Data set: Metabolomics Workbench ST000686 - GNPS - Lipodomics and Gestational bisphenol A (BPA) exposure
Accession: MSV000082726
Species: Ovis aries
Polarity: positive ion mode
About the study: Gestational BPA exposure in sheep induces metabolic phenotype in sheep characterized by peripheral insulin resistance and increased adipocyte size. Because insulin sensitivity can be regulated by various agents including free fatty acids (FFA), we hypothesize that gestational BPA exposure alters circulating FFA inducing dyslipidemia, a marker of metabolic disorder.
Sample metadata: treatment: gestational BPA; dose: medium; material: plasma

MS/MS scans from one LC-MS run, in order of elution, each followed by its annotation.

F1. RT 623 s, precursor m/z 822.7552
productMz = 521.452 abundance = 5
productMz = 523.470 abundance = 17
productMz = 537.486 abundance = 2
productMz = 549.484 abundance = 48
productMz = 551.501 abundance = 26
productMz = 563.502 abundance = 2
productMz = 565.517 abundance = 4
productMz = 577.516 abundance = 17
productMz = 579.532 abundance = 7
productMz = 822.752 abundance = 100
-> triacylglycerol; TG 48:1; C51H96O6; [M+NH4]+.
Peak assignments: 822.752 = C51H100NO6+ (precursor); 579.532 = C37H71O4+; 577.516 = C37H69O4+; 565.517 = C36H69O4+; 563.502 = C36H67O4+; 551.501 = C35H67O4+; 549.484 = C35H65O4+; 523.470 = C33H63O4+; 521.452 = C33H61O4+

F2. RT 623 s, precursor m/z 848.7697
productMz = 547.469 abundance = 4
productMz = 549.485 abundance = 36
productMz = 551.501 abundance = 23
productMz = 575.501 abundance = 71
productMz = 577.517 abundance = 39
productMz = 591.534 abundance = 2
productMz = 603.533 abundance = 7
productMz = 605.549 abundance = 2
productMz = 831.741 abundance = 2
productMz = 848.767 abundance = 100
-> triacylglycerol; TG 50:2; C53H98O6; [M+NH4]+.
Peak assignments: 848.767 = C53H102NO6+ (precursor); 603.533 = C39H71O4+; 577.517 = C37H69O4+; 575.501 = C37H67O4+; 551.501 = C35H67O4+; 549.485 = C35H65O4+; 547.469 = C35H63O4+

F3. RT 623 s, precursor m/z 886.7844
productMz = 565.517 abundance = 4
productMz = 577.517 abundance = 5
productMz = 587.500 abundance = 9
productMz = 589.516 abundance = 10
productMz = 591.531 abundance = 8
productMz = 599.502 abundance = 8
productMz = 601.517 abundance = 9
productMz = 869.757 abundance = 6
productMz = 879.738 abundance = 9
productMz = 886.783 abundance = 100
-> Lipid: TG 53:4 (C56H100O6, [M+NH4]+). Only the total of carbons and double bonds is known.
Peak assignments: 886.783 = C56H104NO6+ (precursor); 869.757 = C56H101O6+ loss of NH3; 601.517 = C39H69O4+; 599.502 = C39H67O4+; 591.531 = C38H71O4+; 589.516 = C38H69O4+; 587.500 = C38H67O4+; 577.517 = C37H69O4+; 565.517 = C36H69O4+

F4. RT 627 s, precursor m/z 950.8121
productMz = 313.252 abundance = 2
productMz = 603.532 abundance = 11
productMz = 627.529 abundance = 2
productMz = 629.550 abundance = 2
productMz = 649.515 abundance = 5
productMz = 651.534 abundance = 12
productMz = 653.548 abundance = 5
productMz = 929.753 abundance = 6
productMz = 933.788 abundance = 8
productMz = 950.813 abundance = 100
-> Level 3: TG 58:7 | C61H104O6 | [M+NH4]+.
Peak assignments: 950.813 = C61H108NO6+ (precursor); 933.788 = C61H105O6+ loss of NH3; 653.548 = C43H73O4+; 651.534 = C43H71O4+; 649.515 = C43H69O4+; 629.550 = C41H73O4+; 627.529 = C41H71O4+; 603.532 = C39H71O4+; 313.252 = C22H33O+

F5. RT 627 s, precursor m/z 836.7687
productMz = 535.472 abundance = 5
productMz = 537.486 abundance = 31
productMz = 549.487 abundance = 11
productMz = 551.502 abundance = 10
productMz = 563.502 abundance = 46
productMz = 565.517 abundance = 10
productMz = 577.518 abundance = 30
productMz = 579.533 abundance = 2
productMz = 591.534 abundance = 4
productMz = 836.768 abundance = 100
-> Lipid: TG 49:1 (C52H98O6, [M+NH4]+).
Peak assignments: 836.768 = C52H102NO6+ (precursor); 591.534 = C38H71O4+; 579.533 = C37H71O4+; 577.518 = C37H69O4+; 565.517 = C36H69O4+; 563.502 = C36H67O4+; 551.502 = C35H67O4+; 549.487 = C35H65O4+; 537.486 = C34H65O4+; 535.472 = C34H63O4+

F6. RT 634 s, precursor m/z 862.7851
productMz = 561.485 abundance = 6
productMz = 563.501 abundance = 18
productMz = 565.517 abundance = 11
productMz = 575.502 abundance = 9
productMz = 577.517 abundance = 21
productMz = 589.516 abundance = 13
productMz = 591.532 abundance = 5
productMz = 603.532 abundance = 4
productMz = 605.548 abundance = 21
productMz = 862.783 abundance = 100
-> Level 3: TG 51:2 | C54H100O6 | [M+NH4]+. Only the total of carbons and double bonds is known.
Peak assignments: 862.783 = C54H104NO6+ (precursor); 605.548 = C39H73O4+; 603.532 = C39H71O4+; 591.532 = C38H71O4+; 589.516 = C38H69O4+; 577.517 = C37H69O4+; 575.502 = C37H67O4+; 565.517 = C36H69O4+; 563.501 = C36H67O4+; 561.485 = C36H65O4+

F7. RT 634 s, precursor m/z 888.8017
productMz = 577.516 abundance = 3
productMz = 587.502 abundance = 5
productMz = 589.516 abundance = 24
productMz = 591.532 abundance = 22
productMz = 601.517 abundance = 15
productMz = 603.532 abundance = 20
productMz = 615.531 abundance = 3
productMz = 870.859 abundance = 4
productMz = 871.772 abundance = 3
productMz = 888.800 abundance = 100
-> triacylglycerol; TG 53:3; C56H102O6; [M+NH4]+.
Peak assignments: 888.800 = C56H106NO6+ (precursor); 871.772 = C56H103O6+ loss of NH3; 615.531 = C40H71O4+; 603.532 = C39H71O4+; 601.517 = C39H69O4+; 591.532 = C38H71O4+; 589.516 = C38H69O4+; 587.502 = C38H67O4+; 577.516 = C37H69O4+

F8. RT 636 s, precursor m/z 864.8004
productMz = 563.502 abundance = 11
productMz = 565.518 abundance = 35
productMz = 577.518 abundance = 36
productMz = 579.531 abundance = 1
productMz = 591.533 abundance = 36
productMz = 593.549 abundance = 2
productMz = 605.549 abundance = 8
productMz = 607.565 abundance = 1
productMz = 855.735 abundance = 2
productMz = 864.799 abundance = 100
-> Lipid: TG 51:1 (C54H102O6, [M+NH4]+).
Peak assignments: 864.799 = C54H106NO6+ (precursor); 605.549 = C39H73O4+; 593.549 = C38H73O4+; 591.533 = C38H71O4+; 577.518 = C37H69O4+; 565.518 = C36H69O4+; 563.502 = C36H67O4+

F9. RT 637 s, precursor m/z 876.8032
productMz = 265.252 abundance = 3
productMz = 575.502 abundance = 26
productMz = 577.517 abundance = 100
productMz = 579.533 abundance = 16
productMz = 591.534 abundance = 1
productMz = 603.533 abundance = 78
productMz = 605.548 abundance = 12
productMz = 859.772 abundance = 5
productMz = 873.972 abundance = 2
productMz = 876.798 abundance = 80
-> triacylglycerol; TG 52:2; C55H102O6; [M+NH4]+.
Peak assignments: 876.798 = C55H106NO6+ (precursor); 859.772 = C55H103O6+ loss of NH3; 605.548 = C39H73O4+; 603.533 = C39H71O4+; 579.533 = C37H71O4+; 577.517 = C37H69O4+; 575.502 = C37H67O4+

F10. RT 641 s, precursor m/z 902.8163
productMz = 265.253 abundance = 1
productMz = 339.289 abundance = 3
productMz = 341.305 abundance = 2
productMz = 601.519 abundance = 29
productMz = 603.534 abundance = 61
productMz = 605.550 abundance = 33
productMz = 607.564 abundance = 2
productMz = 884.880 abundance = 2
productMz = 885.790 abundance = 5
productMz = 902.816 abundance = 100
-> Lipid: TG 54:3 (C57H104O6, [M+NH4]+).
Peak assignments: 902.816 = C57H108NO6+ (precursor); 885.790 = C57H105O6+ loss of NH3; 605.550 = C39H73O4+; 603.534 = C39H71O4+; 601.519 = C39H69O4+; 339.289 = C21H39O3+

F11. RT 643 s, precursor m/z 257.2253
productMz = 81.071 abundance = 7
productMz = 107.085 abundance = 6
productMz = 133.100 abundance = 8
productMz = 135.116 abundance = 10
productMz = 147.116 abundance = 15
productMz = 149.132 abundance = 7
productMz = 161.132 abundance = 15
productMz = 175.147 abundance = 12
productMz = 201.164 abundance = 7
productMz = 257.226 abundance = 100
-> The ion is C19H29+. Class: Steroids and steroid derivatives. Confidence 1.00.
Candidates, with the chance of each: 0.17 Androstane-3,17-diol, CC12CCC3C(CCC4CC(O)CCC43C)C1CCC2O as [M+H-2H2O]+; 0.09 CC12CCCC1C1CC=C3CC(O)CCC3(C)C1CC2 as [M+H-H2O]+; 0.09 CC12CCCC=C1CCC1C2CCC2(C)C(O)CCC12 as [M+H-H2O]+; 0.65 something else
Peak assignments: 257.226 = C19H29+ (precursor); 201.164 = C15H21+ loss of C4H8; 175.147 = C13H19+ loss of C6H10; 161.132 = C12H17+ loss of C7H12; 149.132 = C11H17+ loss of C8H12; 147.116 = C11H15+ loss of C8H14; 135.116 = C10H15+ loss of C9H14; 133.100 = C10H13+ loss of C9H16; 107.085 = C8H11+ loss of C11H18

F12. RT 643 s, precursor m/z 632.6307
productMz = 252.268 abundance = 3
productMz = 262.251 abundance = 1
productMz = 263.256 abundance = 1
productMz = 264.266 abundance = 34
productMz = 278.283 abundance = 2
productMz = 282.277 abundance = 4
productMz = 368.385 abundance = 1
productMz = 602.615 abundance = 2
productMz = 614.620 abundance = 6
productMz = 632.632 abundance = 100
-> Lipid: Cer 18:1;O2/24:0 (C42H83NO3, [M+H-H2O]+).
Peak assignments: 632.632 = C42H82NO2+ (precursor); 614.620 = C42H80NO+ loss of H2O; 368.385 = C24H50NO+; 282.277 = C18H36NO+; 278.283 = C19H36N+; 264.266 = C18H34N+; 252.268 = C17H34N+
